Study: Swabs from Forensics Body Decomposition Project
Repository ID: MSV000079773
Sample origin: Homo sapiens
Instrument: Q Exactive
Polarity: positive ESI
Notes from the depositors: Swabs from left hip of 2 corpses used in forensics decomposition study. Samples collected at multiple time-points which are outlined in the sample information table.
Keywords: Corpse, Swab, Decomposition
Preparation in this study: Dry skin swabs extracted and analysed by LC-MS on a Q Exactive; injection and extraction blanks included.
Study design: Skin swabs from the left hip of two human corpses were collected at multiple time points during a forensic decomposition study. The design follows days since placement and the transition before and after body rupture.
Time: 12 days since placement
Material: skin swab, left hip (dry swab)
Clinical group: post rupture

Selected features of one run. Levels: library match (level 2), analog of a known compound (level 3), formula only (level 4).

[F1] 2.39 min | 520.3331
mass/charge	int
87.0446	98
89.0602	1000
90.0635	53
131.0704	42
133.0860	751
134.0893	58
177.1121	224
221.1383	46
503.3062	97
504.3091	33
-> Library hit: undecaethylene glycol; C22H46O12; [M+NH4]+; C(COCCOCCOCCOCCOCCOCCO)OCCOCCOCCOCCO.
Assigned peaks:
- 503.3062 = C22H47O12+ loss of NH3
- 221.1383 = C10H21O5+
- 177.1121 = C8H17O4+
- 131.0704 = C6H11O3+
- 89.0602 = C4H9O2+
- 87.0446 = C4H7O2+

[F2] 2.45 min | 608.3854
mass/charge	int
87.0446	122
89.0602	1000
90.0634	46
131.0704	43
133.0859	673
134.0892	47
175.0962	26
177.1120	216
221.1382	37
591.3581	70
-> HO-PEG13-OH, C26H54O14, [M+NH4]+, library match (level 2). SMILES OCCOCCOCCOCCOCCOCCOCCOCCOCCOCCOCCOCCOCCO.
Assigned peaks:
- 221.1382 = C10H21O5+
- 177.1120 = C8H17O4+
- 89.0602 = C4H9O2+
- 87.0446 = C4H7O2+

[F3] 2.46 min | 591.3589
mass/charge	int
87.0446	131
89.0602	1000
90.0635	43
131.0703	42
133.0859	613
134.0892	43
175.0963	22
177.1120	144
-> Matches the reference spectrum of HO-PEG13-OH. Formula C26H54O14, ion [M+H]+, structure OCCOCCOCCOCCOCCOCCOCCOCCOCCOCCOCCOCCOCCO.
Assigned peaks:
- 177.1120 = C8H17O4+
- 175.0963 = C8H15O4+
- 131.0703 = C6H11O3+
- 89.0602 = C4H9O2+
- 87.0446 = C4H7O2+

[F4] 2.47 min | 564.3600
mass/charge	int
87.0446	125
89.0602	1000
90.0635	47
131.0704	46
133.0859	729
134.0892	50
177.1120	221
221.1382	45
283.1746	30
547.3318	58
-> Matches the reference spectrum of dodecaethylene glycol. Formula C24H50O13, ion [M+NH4]+, structure C(COCCOCCOCCOCCOCCOCCOCCO)OCCOCCOCCOCCO.
Assigned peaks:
- 547.3318 = C24H51O13+ loss of NH3
- 221.1382 = C10H21O5+
- 177.1120 = C8H17O4+
- 131.0704 = C6H11O3+
- 89.0602 = C4H9O2+
- 87.0446 = C4H7O2+

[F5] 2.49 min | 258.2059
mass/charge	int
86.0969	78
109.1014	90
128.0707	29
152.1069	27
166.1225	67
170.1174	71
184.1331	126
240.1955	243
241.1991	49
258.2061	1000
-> C14H28NO3+; most likely C14H27NO3 as [M+H]+. No structure assigned.
Assigned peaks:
- 258.2061 = C14H28NO3+ (precursor)
- 240.1955 = C14H26NO2+ loss of H2O
- 184.1331 = C10H18NO2+ loss of C4H10O
- 170.1174 = C9H16NO2+ loss of C5H12O
- 128.0707 = C6H10NO2+
- 109.1014 = C8H13+
- 86.0969 = C5H12N+

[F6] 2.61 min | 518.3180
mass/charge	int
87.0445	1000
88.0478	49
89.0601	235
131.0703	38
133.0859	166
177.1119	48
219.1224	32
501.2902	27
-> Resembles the [M+NH4]+ spectrum of undecaethylene glycol (OCCOCCOCCOCCOCCOCCOCCOCCOCCOCCOCCO, m/z 520.3328); the precursor differs by -H2. That gives C22H44O12 ([M+NH4]+). Probably two fewer hydrogens (one more ring or double bond); the site is not known. Treat the relationship as a lead only.
Assigned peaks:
- 501.2902 = C22H45O12+ loss of NH3
- 219.1224 = C10H19O5+
- 177.1119 = C8H17O4+
- 131.0703 = C6H11O3+
- 89.0601 = C4H9O2+
- 87.0445 = C4H7O2+

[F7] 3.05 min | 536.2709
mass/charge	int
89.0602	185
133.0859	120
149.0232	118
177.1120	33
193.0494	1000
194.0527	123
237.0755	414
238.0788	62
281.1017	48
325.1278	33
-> C24H42NO12+; most likely C24H38O12 as [M+NH4]+. No structure assigned. Class: Benzene and substituted derivatives.
Chance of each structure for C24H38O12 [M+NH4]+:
- O=C(OCCOCCOCCOCCO)c1ccc(C(=O)OCCOCCOCCOCCO)cc1, p=0.49
- O=C(OCCOCCOCCOCCO)c1ccccc1C(=O)OCCOCCOCCOCCO, p=0.11
- other, p=0.40
Assigned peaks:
- 281.1017 = C14H17O6+
- 237.0755 = C12H13O5+
- 193.0494 = C10H9O4+
- 149.0232 = C8H5O3+
- 89.0602 = C4H9O2+

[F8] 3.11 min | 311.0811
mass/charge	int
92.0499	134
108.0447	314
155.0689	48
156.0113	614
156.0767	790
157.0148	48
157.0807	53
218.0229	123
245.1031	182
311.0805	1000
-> Putatively Sulfadimethoxine (C12H14N4O4S, [M+H]+): COc1cc(NS(=O)(=O)c2ccc(N)cc2)nc(OC)n1 Could also be Sulfadoxine (COc1ncnc(NS(=O)(=O)c2ccc(N)cc2)c1OC).
Assigned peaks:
- 311.0805 = C12H15N4O4S+ (precursor)
- 245.1031 = C12H13N4O2+ loss of H2O2S
- 218.0229 = C6H8N3O4S+ loss of C6H7N
- 156.0767 = C6H10N3O2+
- 156.0113 = C6H6NO2S+
- 108.0447 = C6H6NO+
- 92.0499 = C6H6N+

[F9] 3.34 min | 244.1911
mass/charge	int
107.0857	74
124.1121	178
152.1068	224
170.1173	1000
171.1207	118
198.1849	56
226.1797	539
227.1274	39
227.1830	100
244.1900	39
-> C13H26NO3+; most likely C13H25NO3 as [M+H]+. No structure assigned. Class: Fatty Acyls.
Chance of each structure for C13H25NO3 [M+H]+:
- CC(C)CNC(=O)CCCCCCCC(=O)O (in silico), p=0.15
- 9-(butylamino)-9-oxononanoic acid, CCCCNC(=O)CCCCCCCC(=O)O, p=0.12
- CCC(C)NC(=O)CCCCCCCC(=O)O (in silico), p=0.03
- other, p=0.70
Assigned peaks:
- 244.1900 = C13H26NO3+ (precursor)
- 226.1797 = C13H24NO2+ loss of H2O
- 198.1849 = C12H24NO+ loss of CH2O2
- 170.1173 = C9H16NO2+ loss of C4H10O
- 124.1121 = C8H14N+
- 107.0857 = C8H11+

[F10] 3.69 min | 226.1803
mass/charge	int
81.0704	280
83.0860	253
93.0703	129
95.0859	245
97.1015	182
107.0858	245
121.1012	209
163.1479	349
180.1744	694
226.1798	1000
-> Level 3: related to the [M+H-H2O]+ ion of Brassylic acid, O=C(O)CCCCCCCCCCCC(=O)O, with +HN -O (-0.9840 Da). That gives C13H24NO2+. Likely change: O replaced by NH (such as acid to amide). The link is tentative.
Assigned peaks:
- 226.1798 = C13H24NO2+ (precursor)
- 180.1744 = C12H22N+ loss of CH2O2
- 163.1479 = C12H19+ loss of CH5NO2
- 121.1012 = C9H13+
- 107.0858 = C8H11+
- 97.1015 = C7H13+
- 95.0859 = C7H11+
- 93.0703 = C7H9+
- 83.0860 = C6H11+
- 81.0704 = C6H9+

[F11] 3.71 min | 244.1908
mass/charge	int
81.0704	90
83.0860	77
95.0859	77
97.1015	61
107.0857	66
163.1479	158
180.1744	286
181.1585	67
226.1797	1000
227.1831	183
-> C13H26NO3+; most likely C13H25NO3 as [M+H]+. No structure assigned. Class: Fatty Acyls.
Chance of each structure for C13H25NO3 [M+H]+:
- 13-amino-13-oxotridecanoic acid, NC(=O)CCCCCCCCCCCC(=O)O (in silico), p=0.21
- other, p=0.79
Assigned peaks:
- 226.1797 = C13H24NO2+ loss of H2O
- 181.1585 = C12H21O+ loss of CH5NO2
- 180.1744 = C12H22N+ loss of CH2O2 + H2O
- 163.1479 = C12H19+ loss of CH7NO3
- 107.0857 = C8H11+
- 97.1015 = C7H13+
- 95.0859 = C7H11+
- 83.0860 = C6H11+
- 81.0704 = C6H9+

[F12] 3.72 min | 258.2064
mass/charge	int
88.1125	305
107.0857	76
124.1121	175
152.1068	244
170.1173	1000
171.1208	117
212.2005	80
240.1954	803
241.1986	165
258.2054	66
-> C14H28NO3+; most likely C14H27NO3 as [M+H]+. No structure assigned. Class: Fatty Acyls.
Chance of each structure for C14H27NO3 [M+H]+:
- 9-oxo-9-(pentylamino)nonanoic acid, CCCCCNC(=O)CCCCCCCC(=O)O, p=0.26
- CCC(C)CNC(=O)CCCCCCCC(=O)O (in silico), p=0.07
- other, p=0.67
Assigned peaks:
- 258.2054 = C14H28NO3+ (precursor)
- 240.1954 = C14H26NO2+ loss of H2O
- 212.2005 = C13H26NO+ loss of CH2O2
- 170.1173 = C9H16NO2+ loss of C5H12O
- 124.1121 = C8H14N+
- 107.0857 = C8H11+
- 88.1125 = C5H14N+

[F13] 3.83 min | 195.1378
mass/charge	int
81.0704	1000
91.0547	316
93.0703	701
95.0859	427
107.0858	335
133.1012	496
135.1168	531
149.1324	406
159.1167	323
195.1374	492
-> The ion is C12H19O2+.
Assigned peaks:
- 195.1374 = C12H19O2+ (precursor)
- 159.1167 = C12H15+ loss of 2 H2O
- 149.1324 = C11H17+ loss of CH2O2
- 135.1168 = C10H15+ loss of C2H4O2
- 107.0858 = C8H11+ loss of C4H8O2
- 95.0859 = C7H11+
- 93.0703 = C7H9+
- 91.0547 = C7H7+
- 81.0704 = C6H9+

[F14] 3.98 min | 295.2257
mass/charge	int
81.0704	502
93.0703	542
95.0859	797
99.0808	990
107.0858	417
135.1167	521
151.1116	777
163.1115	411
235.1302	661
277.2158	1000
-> The ion is C18H31O3+.
Assigned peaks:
- 277.2158 = C18H29O2+ loss of H2O
- 163.1115 = C11H15O+
- 151.1116 = C10H15O+
- 135.1167 = C10H15+
- 107.0858 = C8H11+
- 99.0808 = C6H11O+
- 95.0859 = C7H11+
- 93.0703 = C7H9+
- 81.0704 = C6H9+

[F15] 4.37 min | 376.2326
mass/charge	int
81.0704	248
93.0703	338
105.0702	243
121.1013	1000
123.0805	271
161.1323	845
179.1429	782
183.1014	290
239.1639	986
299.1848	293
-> C18H34NO7+; most likely C18H30O7 as [M+NH4]+. No structure assigned.
Assigned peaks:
- 299.1848 = C16H27O5+ loss of C2H7NO2
- 239.1639 = C14H23O3+
- 183.1014 = C10H15O3+
- 179.1429 = C12H19O+
- 161.1323 = C12H17+
- 123.0805 = C8H11O+
- 121.1013 = C9H13+
- 105.0702 = C8H9+
- 93.0703 = C7H9+
- 81.0704 = C6H9+

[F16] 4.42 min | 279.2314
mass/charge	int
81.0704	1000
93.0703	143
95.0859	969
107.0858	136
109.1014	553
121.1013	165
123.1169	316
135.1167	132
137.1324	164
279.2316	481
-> The ion is C18H31O2+. Class: Fatty Acyls.
Assigned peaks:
- 279.2316 = C18H31O2+ (precursor)
- 137.1324 = C10H17+
- 135.1167 = C10H15+
- 123.1169 = C9H15+
- 121.1013 = C9H13+
- 109.1014 = C8H13+
- 107.0858 = C8H11+
- 95.0859 = C7H11+
- 93.0703 = C7H9+
- 81.0704 = C6H9+

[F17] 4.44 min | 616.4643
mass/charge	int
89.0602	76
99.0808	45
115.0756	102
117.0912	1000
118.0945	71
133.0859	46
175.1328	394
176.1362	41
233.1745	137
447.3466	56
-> PPG (10), CC(O)COC(C)COC(C)COC(C)COC(C)COC(C)COC(C)COC(C)COC(C)COC(C)CO or a close isomer (C30H62O11, [M+NH4]+).
Chance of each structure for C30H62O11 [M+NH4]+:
- PPG (10), CC(O)COC(C)COC(C)COC(C)COC(C)COC(C)COC(C)COC(C)COC(C)COC(C)CO, p=0.47
- CC(O)COC(C)COC(C)COC(C)COC(C)COCC(C)OCC(C)OCC(C)OCC(C)OCC(C)O, p=0.10
- other, p=0.43
Assigned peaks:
- 233.1745 = C12H25O4+
- 175.1328 = C9H19O3+
- 117.0912 = C6H13O2+
- 115.0756 = C6H11O2+
- 99.0808 = C6H11O+
- 89.0602 = C4H9O2+

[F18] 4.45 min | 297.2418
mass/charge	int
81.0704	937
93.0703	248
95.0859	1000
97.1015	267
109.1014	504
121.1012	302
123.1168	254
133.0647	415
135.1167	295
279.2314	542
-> The ion is C18H33O3+.
Assigned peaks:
- 279.2314 = C18H31O2+ loss of H2O
- 135.1167 = C10H15+
- 133.0647 = C9H9O+
- 123.1168 = C9H15+
- 121.1012 = C9H13+
- 109.1014 = C8H13+
- 97.1015 = C7H13+
- 95.0859 = C7H11+
- 93.0703 = C7H9+
- 81.0704 = C6H9+

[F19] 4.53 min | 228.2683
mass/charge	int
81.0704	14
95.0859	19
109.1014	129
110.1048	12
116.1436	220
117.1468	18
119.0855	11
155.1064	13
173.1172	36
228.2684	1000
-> The ion is C15H34N+. Class: Organonitrogen compounds.
Assigned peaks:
- 228.2684 = C15H34N+ (precursor)
- 116.1436 = C7H18N+

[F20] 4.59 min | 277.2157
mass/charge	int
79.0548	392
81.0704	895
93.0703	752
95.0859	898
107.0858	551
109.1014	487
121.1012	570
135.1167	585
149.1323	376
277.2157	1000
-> The ion is C18H29O2+.
Assigned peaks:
- 277.2157 = C18H29O2+ (precursor)
- 149.1323 = C11H17+
- 135.1167 = C10H15+
- 121.1012 = C9H13+
- 109.1014 = C8H13+
- 107.0858 = C8H11+
- 95.0859 = C7H11+
- 93.0703 = C7H9+
- 81.0704 = C6H9+
- 79.0548 = C6H7+
